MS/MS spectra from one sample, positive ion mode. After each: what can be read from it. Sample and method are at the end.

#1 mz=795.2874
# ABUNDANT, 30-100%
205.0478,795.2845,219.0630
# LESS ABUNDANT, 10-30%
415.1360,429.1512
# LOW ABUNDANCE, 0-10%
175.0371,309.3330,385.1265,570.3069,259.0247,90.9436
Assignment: No confident match or formula. RT = 4.9 min

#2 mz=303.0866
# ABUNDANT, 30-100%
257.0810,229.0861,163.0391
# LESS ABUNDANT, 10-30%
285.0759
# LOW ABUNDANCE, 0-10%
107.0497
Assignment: C16H15O6+; most likely C16H14O6 as [M+H]+. No structure assigned. (p = 0.99). RT = 4.3 min.
Peak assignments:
285.0759: C16H13O5+ (H2O lost)
257.0810: C15H13O4+ (CH2O2 lost)
229.0861: C14H13O3+ (C2H2O3 lost)
163.0391: C9H7O3+ (C7H8O3 lost)
107.0497: C7H7O+ (C9H8O5 lost)

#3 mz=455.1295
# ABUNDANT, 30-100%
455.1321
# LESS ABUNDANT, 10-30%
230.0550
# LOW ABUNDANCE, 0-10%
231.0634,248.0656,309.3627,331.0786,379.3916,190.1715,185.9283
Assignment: C22H24NaO9+; most likely C22H24O9 as [M+Na]+. No structure assigned. (p = 0.92). RT = 5.9 min.
Possible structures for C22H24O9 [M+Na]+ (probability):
COc1cc(C(=O)C(CO)Oc2c(OC)cc(C=CC=O)cc2OC)cc(OC)c1O (in silico) (0.15)
COC(=O)C=Cc1ccc(OC(CO)C(=O)c2cc(OC)c(O)c(OC)c2)c(OC)c1 (in silico) (0.07)
other (0.78)
Peak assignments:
455.1321: C22H24NaO9+ (precursor)
248.0656: C11H13NaO5+•
231.0634: C11H12NaO4+
230.0550: C11H11NaO4+•

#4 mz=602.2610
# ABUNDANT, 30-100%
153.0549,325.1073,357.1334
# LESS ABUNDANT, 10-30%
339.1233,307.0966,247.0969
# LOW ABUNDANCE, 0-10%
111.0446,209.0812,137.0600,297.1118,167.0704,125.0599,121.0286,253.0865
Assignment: C31H40NO11+; most likely C31H36O11 as [M+NH4]+. No structure assigned. (p = 0.98). RT = 5.7 min.
Possible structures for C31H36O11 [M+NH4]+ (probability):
buddlenol B, COc1cc(C(O)C(CO)Oc2c(OC)cc(C3Oc4c(OC)cc(C=CCO)cc4C3CO)cc2OC)ccc1O (0.19)
COC1=CC2(C=C(OC)C1=O)C(CO)C(c1ccc(O)c(OC)c1)OC2C(CO)Oc1ccc(C=CCO)cc1OC (0.04)
Hedyotol C, COc1cc(C(O)C(CO)Oc2c(OC)cc(C3OCC4C(c5ccc(O)c(OC)c5)OCC34)cc2OC)ccc1O (0.04)
other (0.73)
Peak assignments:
357.1334: C20H21O6+
339.1233: C20H19O5+
325.1073: C19H17O5+
307.0966: C19H15O4+
253.0865: C16H13O3+
247.0969: C14H15O4+
209.0812: C11H13O4+
167.0704: C9H11O3+
153.0549: C8H9O3+
137.0600: C8H9O2+
125.0599: C7H9O2+
121.0286: C7H5O2+
111.0446: C6H7O2+

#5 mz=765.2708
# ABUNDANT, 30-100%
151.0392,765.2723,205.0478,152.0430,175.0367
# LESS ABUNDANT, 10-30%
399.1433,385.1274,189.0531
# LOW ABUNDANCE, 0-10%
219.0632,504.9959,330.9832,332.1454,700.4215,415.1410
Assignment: Not annotated. RT = 4.6 min

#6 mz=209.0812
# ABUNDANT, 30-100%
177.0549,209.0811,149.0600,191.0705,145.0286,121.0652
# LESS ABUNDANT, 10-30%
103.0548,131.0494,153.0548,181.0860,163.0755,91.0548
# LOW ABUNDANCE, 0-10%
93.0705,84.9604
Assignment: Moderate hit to Sinapaldehyde, COc1cc(C=CC=O)cc(OC)c1O; C11H12O4 as [M+H]+. The formula is firmer than the structure. Class: Phenols. RT = 4.9 min.
Peak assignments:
209.0811: C11H13O4+ (precursor)
191.0705: C11H11O3+ (H2O lost)
181.0860: C10H13O3+ (CO lost)
177.0549: C10H9O3+ (CH4O lost)
163.0755: C10H11O2+ (CH2O2 lost)
153.0548: C8H9O3+ (C3H4O lost)
149.0600: C9H9O2+ (C2H4O2 lost)
145.0286: C9H5O2+ (C2H8O2 lost)
131.0494: C9H7O+ (C2H6O3 lost)
121.0652: C8H9O+ (C3H4O3 lost)
103.0548: C8H7+ (C3H6O4 lost)
93.0705: C7H9+ (C4H4O4 lost)
91.0548: C7H7+ (C4H6O4 lost)

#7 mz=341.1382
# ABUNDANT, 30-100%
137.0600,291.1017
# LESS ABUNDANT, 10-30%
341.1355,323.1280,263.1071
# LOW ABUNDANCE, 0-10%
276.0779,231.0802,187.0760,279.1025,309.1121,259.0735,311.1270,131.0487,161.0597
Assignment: Ion formula C20H21O5+; adduct and structure open. (p = 1.00). RT = 5.2 min.
Possible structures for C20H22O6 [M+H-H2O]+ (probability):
pinoresinol, COc1cc(C2OCC3C(c4ccc(O)c(OC)c4)OCC23)ccc1O (0.36)
Dehydrodiconiferyl alcohol, COc1cc(C2Oc3c(OC)cc(C=CCO)cc3C2CO)ccc1O (0.03)
other (0.61)
Peak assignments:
341.1355: C20H21O5+ (precursor)
323.1280: C20H19O4+ (H2O lost)
291.1017: C19H15O3+ (CH6O2 lost)
279.1025: C18H15O3+ (C2H6O2 lost)
263.1071: C18H15O2+ (C2H6O3 lost)
187.0760: C12H11O2+ (C8H10O3 lost)
137.0600: C8H9O2+

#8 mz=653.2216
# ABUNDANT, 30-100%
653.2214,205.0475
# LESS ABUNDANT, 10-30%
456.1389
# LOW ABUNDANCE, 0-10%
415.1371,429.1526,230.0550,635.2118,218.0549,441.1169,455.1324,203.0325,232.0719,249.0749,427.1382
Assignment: C32H38NaO13+; most likely C32H38O13 as [M+Na]+. No structure assigned. Class: Furanoid lignans. (p = 0.93). RT = 5.6 min.
Peak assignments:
653.2214: C32H38NaO13+ (precursor)
635.2118: C32H36NaO12+ (H2O lost)
455.1324: C22H24NaO9+ (C10H14O4 lost)
441.1169: C21H22NaO9+
429.1526: C21H26NaO8+
427.1382: C21H24NaO8+
415.1371: C20H24NaO8+
249.0749: C11H14NaO5+
230.0550: C11H11NaO4+•
218.0549: C10H11NaO4+•
205.0475: C9H10NaO4+
203.0325: C9H8NaO4+

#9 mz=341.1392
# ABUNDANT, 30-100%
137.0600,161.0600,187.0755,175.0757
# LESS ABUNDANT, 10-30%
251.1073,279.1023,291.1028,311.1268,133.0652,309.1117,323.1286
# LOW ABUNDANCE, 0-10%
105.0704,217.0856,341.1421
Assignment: Ion formula C20H21O5+; adduct and structure open. (p = 1.00). RT = 4.5 min.
Peak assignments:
341.1421: C20H21O5+ (precursor)
323.1286: C20H19O4+ (H2O lost)
291.1028: C19H15O3+ (CH6O2 lost)
279.1023: C18H15O3+ (C2H6O2 lost)
251.1073: C17H15O2+ (C3H6O3 lost)
187.0755: C12H11O2+ (C8H10O3 lost)
175.0757: C11H11O2+ (C9H10O3 lost)
161.0600: C10H9O2+ (C10H12O3 lost)
137.0600: C8H9O2+
133.0652: C9H9O+
105.0704: C8H9+

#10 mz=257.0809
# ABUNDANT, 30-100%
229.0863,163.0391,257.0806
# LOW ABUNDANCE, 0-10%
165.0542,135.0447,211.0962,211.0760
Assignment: Ion formula C15H13O4+; adduct and structure open. (p = 1.00). RT = 4.3 min.
Peak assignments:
257.0806: C15H13O4+ (precursor)
229.0863: C14H13O3+ (CO lost)
163.0391: C9H7O3+ (C6H6O lost)
135.0447: C8H7O2+ (C7H6O2 lost)

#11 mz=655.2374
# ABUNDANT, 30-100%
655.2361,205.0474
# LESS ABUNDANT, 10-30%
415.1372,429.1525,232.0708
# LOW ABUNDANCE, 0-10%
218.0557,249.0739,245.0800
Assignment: C32H40NaO13+; most likely C32H40O13 as [M+Na]+. No structure assigned. (p = 0.98). RT = 5.5 min.
Possible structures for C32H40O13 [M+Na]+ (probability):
COc1cc(C(O)C(CO)Oc2c(OC)cc(C(O)C(CO)Oc3c(OC)cc(C=CCO)cc3OC)cc2OC)ccc1O (in silico) (0.08)
COc1cc(C(O)C(CO)Oc2c(OC)cc(C=CCO)cc2OC)ccc1OC(CO)C(O)c1cc(OC)c(O)c(OC)c1 (in silico) (0.03)
other (0.89)
Peak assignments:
655.2361: C32H40NaO13+ (precursor)
429.1525: C21H26NaO8+
415.1372: C20H24NaO8+
249.0739: C11H14NaO5+
245.0800: C12H14NaO4+
232.0708: C11H13NaO4+•
218.0557: C10H11NaO4+•
205.0474: C9H10NaO4+

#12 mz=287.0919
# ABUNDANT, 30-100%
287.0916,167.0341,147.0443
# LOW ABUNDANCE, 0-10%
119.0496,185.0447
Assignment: Ion formula C16H15O5+; adduct and structure open. Class: Flavonoids. (p = 1.00). RT = 5.9 min.
Peak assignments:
287.0916: C16H15O5+ (precursor)
185.0447: C8H9O5+ (C8H6 lost)
167.0341: C8H7O4+ (C8H8O lost)
147.0443: C9H7O2+ (C7H8O3 lost)
119.0496: C8H7O+ (C8H8O4 lost)

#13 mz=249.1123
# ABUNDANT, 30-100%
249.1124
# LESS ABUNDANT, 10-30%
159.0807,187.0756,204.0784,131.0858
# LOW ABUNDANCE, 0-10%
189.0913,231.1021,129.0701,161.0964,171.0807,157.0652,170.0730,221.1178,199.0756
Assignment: Ion formula C14H17O4+; adduct and structure open. (p = 1.00). RT = 4.5 min.
Peak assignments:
249.1124: C14H17O4+ (precursor)
231.1021: C14H15O3+ (H2O lost)
221.1178: C13H17O3+ (CO lost)
204.0784: C12H12O3+•
199.0756: C13H11O2+ (CH6O2 lost)
189.0913: C12H13O2+ (C2H4O2 lost)
187.0756: C12H11O2+ (C2H6O2 lost)
171.0807: C12H11O+ (C2H6O3 lost)
170.0730: C12H10O+•
161.0964: C11H13O+ (C3H4O3 lost)
159.0807: C11H11O+ (C3H6O3 lost)
157.0652: C11H9O+ (C3H8O3 lost)
131.0858: C10H11+ (C4H6O4 lost)
129.0701: C10H9+ (C4H8O4 lost)

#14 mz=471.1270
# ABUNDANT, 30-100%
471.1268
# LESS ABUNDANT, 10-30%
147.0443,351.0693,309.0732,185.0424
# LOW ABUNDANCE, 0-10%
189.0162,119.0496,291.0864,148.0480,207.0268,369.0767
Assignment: C22H24NaO10+; most likely C22H24O10 as [M+Na]+. No structure assigned. Class: Flavonoids. (p = 0.99). RT = 5.1 min.
Possible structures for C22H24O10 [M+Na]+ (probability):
Sakuranin, COc1cc2c(c(OC3OC(CO)C(O)C(O)C3O)c1)C(=O)CC(c1ccc(O)cc1)O2 (0.30)
COc1cc(O)c(C(=O)C=Cc2ccc(O)cc2)c(OC2OC(CO)C(O)C(O)C2O)c1 (0.07)
COc1cc(OC2OC(CO)C(O)C(O)C2O)cc(O)c1C(=O)C=Cc1ccc(O)cc1 (0.06)
other (0.57)
Peak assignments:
471.1268: C22H24NaO10+ (precursor)
351.0693: C14H16NaO9+ (C8H8O lost)
291.0864: C15H15O6+ (C7H9NaO4 lost)
189.0162: C8H6NaO4+
185.0424: C6H10NaO5+
147.0443: C9H7O2+
119.0496: C8H7O+

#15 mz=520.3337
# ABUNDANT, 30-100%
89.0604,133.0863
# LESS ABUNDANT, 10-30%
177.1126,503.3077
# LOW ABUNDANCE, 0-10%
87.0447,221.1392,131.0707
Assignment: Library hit: undecaethylene glycol; C22H46O12; [M+NH4]+; OCCOCCOCCOCCOCCOCCOCCOCCOCCOCCOCCO. Regioisomers cannot be ruled out by MS2. Class: Organic oxygen compounds / Organooxygen compounds. RT = 4.2 min.
Peak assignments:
503.3077: C22H47O12+ (NH3 lost)
221.1392: C10H21O5+ (piece *CCOCCOCCOCCOCCO)
177.1126: C8H17O4+ (piece *CCOCCOCCOCCO)
133.0863: C6H13O3+ (piece *CCOCCOCCO)
131.0707: C6H11O3+
89.0604: C4H9O2+ (piece *CCOCCO)
87.0447: C4H7O2+

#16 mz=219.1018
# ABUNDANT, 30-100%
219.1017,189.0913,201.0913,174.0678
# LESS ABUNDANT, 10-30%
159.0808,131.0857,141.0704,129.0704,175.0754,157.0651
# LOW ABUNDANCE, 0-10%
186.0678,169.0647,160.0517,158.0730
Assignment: Ion formula C13H15O3+; adduct and structure open. (p = 1.00). RT = 4.6 min.
Peak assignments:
219.1017: C13H15O3+ (precursor)
201.0913: C13H13O2+ (H2O lost)
189.0913: C12H13O2+ (CH2O lost)
175.0754: C11H11O2+ (C2H4O lost)
174.0678: C11H10O2+•
169.0647: C12H9O+ (CH6O2 lost)
159.0808: C11H11O+ (C2H4O2 lost)
157.0651: C11H9O+ (C2H6O2 lost)
141.0704: C11H9+ (C2H6O3 lost)
131.0857: C10H11+ (C3H4O3 lost)
129.0704: C10H9+ (C3H6O3 lost)

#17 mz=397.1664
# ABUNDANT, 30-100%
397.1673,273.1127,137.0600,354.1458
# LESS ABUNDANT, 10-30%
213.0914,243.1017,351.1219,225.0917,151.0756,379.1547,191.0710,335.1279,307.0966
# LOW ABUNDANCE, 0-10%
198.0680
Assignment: Ion formula C23H25O6+; adduct and structure open. (p = 0.98). RT = 5.3 min.
Peak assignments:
397.1673: C23H25O6+ (precursor)
379.1547: C23H23O5+ (H2O lost)
335.1279: C21H19O4+ (C2H6O2 lost)
307.0966: C19H15O4+ (C4H10O2 lost)
273.1127: C16H17O4+ (C7H8O2 lost)
243.1017: C15H15O3+ (C8H10O3 lost)
225.0917: C15H13O2+ (C8H12O4 lost)
213.0914: C14H13O2+ (C9H12O4 lost)
198.0680: C13H10O2+•
191.0710: C11H11O3+
151.0756: C9H11O2+
137.0600: C8H9O2+

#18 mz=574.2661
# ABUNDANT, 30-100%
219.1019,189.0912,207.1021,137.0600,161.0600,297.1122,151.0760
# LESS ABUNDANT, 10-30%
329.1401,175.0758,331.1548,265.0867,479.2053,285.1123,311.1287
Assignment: C30H40NO10+; most likely C30H36O10 as [M+NH4]+. No structure assigned. (p = 0.97). RT = 5.4 min.
Possible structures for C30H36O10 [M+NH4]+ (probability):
COc1cc(C(O)C(CO)Oc2ccc(C3Oc4c(OC)cc(CCCO)cc4C3CO)cc2OC)ccc1O (0.38)
other (0.62)
Peak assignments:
331.1548: C19H23O5+
329.1401: C19H21O5+
311.1287: C19H19O4+
297.1122: C18H17O4+
285.1123: C17H17O4+
265.0867: C17H13O3+
219.1019: C13H15O3+
207.1021: C12H15O3+
189.0912: C12H13O2+
175.0758: C11H11O2+
161.0600: C10H9O2+
151.0760: C9H11O2+
137.0600: C8H9O2+

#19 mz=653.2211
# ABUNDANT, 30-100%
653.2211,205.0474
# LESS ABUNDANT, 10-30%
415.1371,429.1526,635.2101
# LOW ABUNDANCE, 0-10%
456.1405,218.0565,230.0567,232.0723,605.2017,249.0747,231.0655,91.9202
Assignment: C32H38NaO13+; most likely C32H38O13 as [M+Na]+. No structure assigned. Class: Furanoid lignans. (p = 0.94). RT = 5.7 min.
Peak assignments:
653.2211: C32H38NaO13+ (precursor)
635.2101: C32H36NaO12+ (H2O lost)
605.2017: C31H34NaO11+ (CH4O2 lost)
456.1405: C22H25NaO9+•
429.1526: C21H26NaO8+
415.1371: C20H24NaO8+
249.0747: C11H14NaO5+
205.0474: C9H10NaO4+

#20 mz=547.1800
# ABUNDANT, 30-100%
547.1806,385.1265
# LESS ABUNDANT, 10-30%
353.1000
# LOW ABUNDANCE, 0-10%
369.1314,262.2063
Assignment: C25H32NaO12+; most likely C25H32O12 as [M+Na]+. No structure assigned. Class: Prenol lipids. (p = 0.97). RT = 5.4 min.
Possible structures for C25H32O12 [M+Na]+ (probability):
Ligstroside, CC=C1C(OC2OC(CO)C(O)C(O)C2O)OC=C(C(=O)OC)C1CC(=O)OCCc1ccc(O)cc1 (0.50)
CC=C1C(OC2OC(CO)C(O)C(O)C2O)OC=C(C(=O)OC)C1CC(=O)Oc1ccccc1CCO (0.04)
other (0.46)
Peak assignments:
547.1806: C25H32NaO12+ (precursor)
385.1265: C19H22NaO7+ (C6H10O5 lost)
369.1314: C19H22NaO6+ (C6H10O6 lost)
353.1000: C18H18NaO6+ (C7H14O6 lost)

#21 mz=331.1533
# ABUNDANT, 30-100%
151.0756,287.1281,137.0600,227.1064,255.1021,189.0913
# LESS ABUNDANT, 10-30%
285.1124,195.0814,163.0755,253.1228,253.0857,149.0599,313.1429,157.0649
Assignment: C19H23O5+; most likely C19H22O5 as [M+H]+. No structure assigned. (p = 0.94). RT = 4.5 min.
Peak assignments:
287.1281: C17H19O4+ (C2H4O lost)
285.1124: C17H17O4+ (C2H6O lost)
255.1021: C16H15O3+ (C3H8O2 lost)
253.1228: C17H17O2+ (C2H6O3 lost)
195.0814: C14H11O+ (C5H12O4 lost)
189.0913: C12H13O2+ (C7H10O3 lost)
163.0755: C10H11O2+ (C9H12O3 lost)
157.0649: C11H9O+ (C8H14O4 lost)
151.0756: C9H11O2+ (C10H12O3 lost)
149.0599: C9H9O2+ (C10H14O3 lost)
137.0600: C8H9O2+ (C11H14O3 lost)

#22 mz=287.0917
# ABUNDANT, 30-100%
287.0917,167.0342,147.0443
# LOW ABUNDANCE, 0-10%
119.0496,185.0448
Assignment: Ion formula C16H15O5+; adduct and structure open. Class: Flavonoids. (p = 1.00). RT = 5.1 min.
Peak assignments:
287.0917: C16H15O5+ (precursor)
185.0448: C8H9O5+ (C8H6 lost)
167.0342: C8H7O4+ (C8H8O lost)
147.0443: C9H7O2+ (C7H8O3 lost)
119.0496: C8H7O+ (C8H8O4 lost)

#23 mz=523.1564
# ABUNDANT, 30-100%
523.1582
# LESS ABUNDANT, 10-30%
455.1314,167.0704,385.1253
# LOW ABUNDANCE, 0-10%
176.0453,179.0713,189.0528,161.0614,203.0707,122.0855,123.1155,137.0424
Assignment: Not annotated. RT = 5.8 min

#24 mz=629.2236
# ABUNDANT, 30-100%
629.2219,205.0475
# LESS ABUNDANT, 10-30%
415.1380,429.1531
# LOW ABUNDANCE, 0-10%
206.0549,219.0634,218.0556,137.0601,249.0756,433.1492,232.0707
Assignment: C30H38NaO13+; most likely C30H38O13 as [M+Na]+. No structure assigned. (p = 0.98). RT = 5.0 min.
Possible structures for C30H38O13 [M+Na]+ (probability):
COc1cc(C(O)C(CO)Oc2c(OC)cc(C(O)C(CO)Oc3c(OC)cc(CO)cc3OC)cc2OC)ccc1O (in silico) (0.19)
other (0.81)
Peak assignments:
629.2219: C30H38NaO13+ (precursor)
429.1531: C21H26NaO8+
415.1380: C20H24NaO8+
219.0634: C10H12NaO4+
205.0475: C9H10NaO4+
137.0601: C8H9O2+

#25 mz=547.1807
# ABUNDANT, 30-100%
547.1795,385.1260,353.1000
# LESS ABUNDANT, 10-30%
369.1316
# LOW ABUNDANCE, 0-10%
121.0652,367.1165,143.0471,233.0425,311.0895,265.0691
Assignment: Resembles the [M+Na]+ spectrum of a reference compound (COC(=O)C1=COC(OC2OC(CO)C(O)C(O)C2O)C(=CCOC(=O)C=Cc2ccccc2)C1CC(=O)OCCc1ccc(O)cc1, m/z 693.2154); the precursor differs by -C9H6O2. 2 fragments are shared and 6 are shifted. Ion C25H32NaO12+, neutral C25H32O12. Treat the relationship as a lead only. RT = 5.6 min.
Peak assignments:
547.1795: C25H32NaO12+ (precursor)
385.1260: C19H22NaO7+ (C6H10O5 lost)
353.1000: C18H18NaO6+ (C7H14O6 lost)
265.0691: C11H14NaO6+
233.0425: C10H10NaO5+
143.0471: C8H8NaO+
121.0652: C8H9O+

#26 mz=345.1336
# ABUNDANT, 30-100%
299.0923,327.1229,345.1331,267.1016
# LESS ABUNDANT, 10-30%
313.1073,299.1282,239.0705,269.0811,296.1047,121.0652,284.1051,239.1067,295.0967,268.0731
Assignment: C19H21O6+; most likely C19H20O6 as [M+H]+. No structure assigned. Class: 2-arylbenzofuran flavonoids. (p = 0.97). RT = 5.7 min.
Peak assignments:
345.1331: C19H21O6+ (precursor)
327.1229: C19H19O5+ (H2O lost)
313.1073: C18H17O5+ (CH4O lost)
299.1282: C18H19O4+ (CH2O2 lost)
299.0923: C17H15O5+ (C2H6O lost)
296.1047: C18H16O4+•
295.0967: C18H15O4+ (CH6O2 lost)
284.1051: C17H16O4+•
269.0811: C16H13O4+ (C3H8O2 lost)
268.0731: C16H12O4+•
267.1016: C17H15O3+ (C2H6O3 lost)
239.1067: C16H15O2+ (C3H6O4 lost)
239.0705: C15H11O3+ (C4H10O3 lost)
121.0652: C8H9O+

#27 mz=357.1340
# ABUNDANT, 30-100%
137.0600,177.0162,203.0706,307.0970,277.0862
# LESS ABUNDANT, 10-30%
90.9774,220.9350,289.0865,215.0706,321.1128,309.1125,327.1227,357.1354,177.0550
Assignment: Ion formula C20H21O6+; adduct and structure open. (p = 1.00). RT = 4.8 min.
Possible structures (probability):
Balanophonin, COc1cc(C2Oc3c(OC)cc(C=CC=O)cc3C2CO)ccc1O as [M+H]+ (0.17)
Erythro-Guaiacylglycerol-beta-coniferyl aldehyde ether, COc1cc(C(O)C(CO)Oc2ccc(C=CC=O)cc2OC)ccc1O as [M+H-H2O]+ (0.04)
Pluviatilol, COc1cc(C2OCC3C(c4ccc5c(c4)OCO5)OCC23)ccc1O as [M+H]+ (0.03)
other (0.76)
Peak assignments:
357.1354: C20H21O6+ (precursor)
327.1227: C19H19O5+ (CH2O lost)
321.1128: C20H17O4+ (2 H2O lost)
309.1125: C19H17O4+ (CH4O2 lost)
307.0970: C19H15O4+ (CH6O2 lost)
289.0865: C19H13O3+ (CH8O3 lost)
277.0862: C18H13O3+ (C2H8O3 lost)
215.0706: C13H11O3+ (C7H10O3 lost)
203.0706: C12H11O3+ (C8H10O3 lost)
177.0550: C10H9O3+ (C10H12O3 lost)
137.0600: C8H9O2+

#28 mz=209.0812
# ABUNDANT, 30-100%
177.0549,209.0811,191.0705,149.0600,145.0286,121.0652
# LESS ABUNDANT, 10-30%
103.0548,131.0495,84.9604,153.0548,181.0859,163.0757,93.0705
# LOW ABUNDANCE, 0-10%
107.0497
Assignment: C11H12O4, [M+H]+: Sinapaldehyde or an isomer (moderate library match). COc1cc(C=CC=O)cc(OC)c1O. Compound class: Benzenoids > Phenols. RT = 4.8 min.
Peak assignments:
209.0811: C11H13O4+ (precursor)
191.0705: C11H11O3+ (H2O lost)
177.0549: C10H9O3+ (CH4O lost)
153.0548: C8H9O3+ (C3H4O lost)
149.0600: C9H9O2+ (C2H4O2 lost)
145.0286: C9H5O2+ (C2H8O2 lost)
131.0495: C9H7O+ (C2H6O3 lost)
121.0652: C8H9O+ (C3H4O3 lost)
107.0497: C7H7O+ (C4H6O3 lost)
103.0548: C8H7+ (C3H6O4 lost)
93.0705: C7H9+ (C4H4O4 lost)

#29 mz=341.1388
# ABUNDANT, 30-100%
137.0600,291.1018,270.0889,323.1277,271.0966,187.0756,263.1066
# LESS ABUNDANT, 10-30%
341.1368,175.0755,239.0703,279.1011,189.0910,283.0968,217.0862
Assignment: Ion formula C20H21O5+; adduct and structure open. (p = 1.00). RT = 5.9 min.
Peak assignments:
341.1368: C20H21O5+ (precursor)
291.1018: C19H15O3+ (CH6O2 lost)
283.0968: C17H15O4+ (C3H6O lost)
271.0966: C16H15O4+ (C4H6O lost)
270.0889: C16H14O4+•
263.1066: C18H15O2+ (C2H6O3 lost)
239.0703: C15H11O3+ (C5H10O2 lost)
217.0862: C13H13O3+ (C7H8O2 lost)
189.0910: C12H13O2+ (C8H8O3 lost)
187.0756: C12H11O2+ (C8H10O3 lost)
175.0755: C11H11O2+ (C9H10O3 lost)
137.0600: C8H9O2+

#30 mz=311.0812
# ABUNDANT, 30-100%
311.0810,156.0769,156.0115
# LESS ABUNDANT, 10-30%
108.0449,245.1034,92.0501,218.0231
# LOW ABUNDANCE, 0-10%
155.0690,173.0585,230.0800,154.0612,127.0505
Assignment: Sulfadimethoxine, C12H14N4O4S, [M+H]+, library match (level 2). SMILES COc1cc(NS(=O)(=O)c2ccc(N)cc2)nc(OC)n1. Class: Benzene and substituted derivatives. RT = 5.5 min.
Peak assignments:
311.0810: C12H15N4O4S+ (precursor)
245.1034: C12H13N4O2+ (H2O2S lost)
218.0231: C6H8N3O4S+ (piece *S(=O)(=O)Nc1cc(OC)nc(OC)n1)
156.0769: C6H10N3O2+ (piece *Nc1cc(OC)nc(OC)n1)
156.0115: C6H6NO2S+ (piece *S(=O)(=O)c1ccc(N)cc1)
154.0612: C6H8N3O2+ (piece *Nc1cc(OC)nc(OC)n1)
127.0505: C5H7N2O2+ (C7H8N2O2S lost)
108.0449: C6H6NO+
92.0501: C6H6N+ (piece *c1ccc(N)cc1)

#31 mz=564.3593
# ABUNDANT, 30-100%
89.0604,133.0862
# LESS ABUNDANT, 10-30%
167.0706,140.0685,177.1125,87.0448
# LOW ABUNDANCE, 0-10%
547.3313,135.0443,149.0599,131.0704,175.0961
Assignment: Level 3: C24H50O13 | [M+NH4]+ | dodecaethylene glycol or isomer | OCCOCCOCCOCCOCCOCCOCCOCCOCCOCCOCCOCCO. (Organooxygen compounds). RT = 4.4 min.
Peak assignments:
177.1125: C8H17O4+
175.0961: C8H15O4+
133.0862: C6H13O3+
131.0704: C6H11O3+
89.0604: C4H9O2+
87.0448: C4H7O2+

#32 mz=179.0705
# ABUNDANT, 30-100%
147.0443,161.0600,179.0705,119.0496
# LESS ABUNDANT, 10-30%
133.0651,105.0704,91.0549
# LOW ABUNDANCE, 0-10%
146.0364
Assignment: Putatively Coniferyl aldehyde (C10H10O3, [M+H]+): C(=CC=O)c1ccc(O)c(OC)c1. Belongs to Phenols. RT = 4.7 min.
Peak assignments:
179.0705: C10H11O3+ (precursor)
161.0600: C10H9O2+ (H2O lost)
147.0443: C9H7O2+ coumaroyl acylium
133.0651: C9H9O+ (CH2O2 lost)
119.0496: C8H7O+ (C2H4O2 lost)
105.0704: C8H9+ (C2H2O3 lost)
91.0549: C7H7+ benzyl/tropylium

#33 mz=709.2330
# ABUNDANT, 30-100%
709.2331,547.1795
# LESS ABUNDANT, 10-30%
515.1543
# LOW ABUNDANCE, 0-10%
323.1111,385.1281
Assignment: Nuezhenide, CC=C1C(OC2OC(CO)C(O)C(O)C2O)OC=C(C(=O)OC)C1CC(=O)OCC1OC(OCCc2ccc(O)cc2)C(O)C(O)C1O or a close isomer (C31H42O17, [M+Na]+). Class: Saccharolipids. (p = 0.99). RT = 4.8 min.
Peak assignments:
709.2331: C31H42NaO17+ (precursor)
547.1795: C25H32NaO12+ (C6H10O5 lost)
515.1543: C24H28NaO11+ (C7H14O6 lost)
323.1111: C14H20NaO7+

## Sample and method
Sample origin: Mus musculus
MS platform: Q Exactive
Preparation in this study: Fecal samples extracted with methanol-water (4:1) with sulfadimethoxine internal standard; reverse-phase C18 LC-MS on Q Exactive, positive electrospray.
Extract: methanol-water (4:1)
Health: healthy
Method: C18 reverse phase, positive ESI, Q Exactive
Material: feces
Project: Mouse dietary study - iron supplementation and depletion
